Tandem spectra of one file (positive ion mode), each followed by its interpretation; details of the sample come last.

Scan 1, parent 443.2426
71.0494, 3794 C4H7O+ / 99.0440, 10000 C5H7O2+ / 107.0855, 3782 C8H11+ / 147.1169, 3496 C11H15+ / 159.1168, 4353 C12H15+ / 171.1167, 3171 C13H15+ / 187.1117, 3164 C13H15O+ / 229.1584, 3184 C16H21O+ / 323.1639, 3914 C21H23O3+ (loss of C5H12O3) / 365.2123, 3184 C24H29O3+ (loss of C2H6O3) / 379.2267, 3850 C25H31O3+ (loss of CH2O2 + H2O) / 407.2218, 8330 C26H31O4+ (loss of 2 H2O) / 425.2318, 9194 C26H33O5+ (loss of H2O) / 443.2424, 7827 C26H35O6+ precursor
Call: The ion is C26H35O6+. Confidence 0.99. RT 238 s.

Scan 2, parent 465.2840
85.0649, 10000 C5H9O+ / 99.0803, 2969 C6H11O+ / 107.0855, 2905 C8H11+ / 111.0804, 8911 C7H11O+ / 119.0855, 2791 C9H11+ / 121.1011, 2299 / 133.1009, 2505 C10H13+ / 147.1168, 3125 C11H15+ / 159.1169, 2448 C12H15+ / 161.0960, 2057 C11H13O+ / 173.1322, 2048 C13H17+ / 299.1381, 2783 / 389.2313, 3191 C23H33O5+ (loss of C3H8O2) / 429.2612, 2881
Call: The ion is C26H41O7+. Confidence 0.99. RT 239 s.

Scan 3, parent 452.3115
83.0605, 426 C4H7N2+ / 95.0605, 1171 C5H7N2+ / 95.0856, 335 C7H11+ / 99.0443, 319 C5H7O2+ / 107.0858, 371 C8H11+ / 110.0713, 7627 C5H8N3+ / 112.0871, 797 / 125.0963, 404 C8H13O+ / 156.0769, 2966 C6H10N3O2+ / 191.1049, 286 / 335.1850, 351 / 406.3064, 1906 C23H40N3O3+ (loss of CH2O2) / 408.3216, 329 / 452.3138, 10000 C24H42N3O5+ precursor
Call: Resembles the [M+H]+ spectrum of C16:0 N-Acyl Histidine (CCCCCCCCCCCCCCCC(=O)NC(Cc1c[nH]cn1)C(=O)O, m/z 394.3064); the precursor differs by +C2H2O2. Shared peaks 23, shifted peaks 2. Likely C24H41N3O5, observed as [M+H]+. The formula is firmer than the structure. RT 239 s.

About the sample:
Organism: Homo sapiens
MS platform: Q Exactive
Treatment: sleep restriction/sleep loss
Method: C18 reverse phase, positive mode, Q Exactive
Material: stool
Time: visit 2
Extract: ethanol-water (9:1)
Dataset: ONR Primary - Stool
Keywords: metabolomics, GNPS, Humans, Sleep
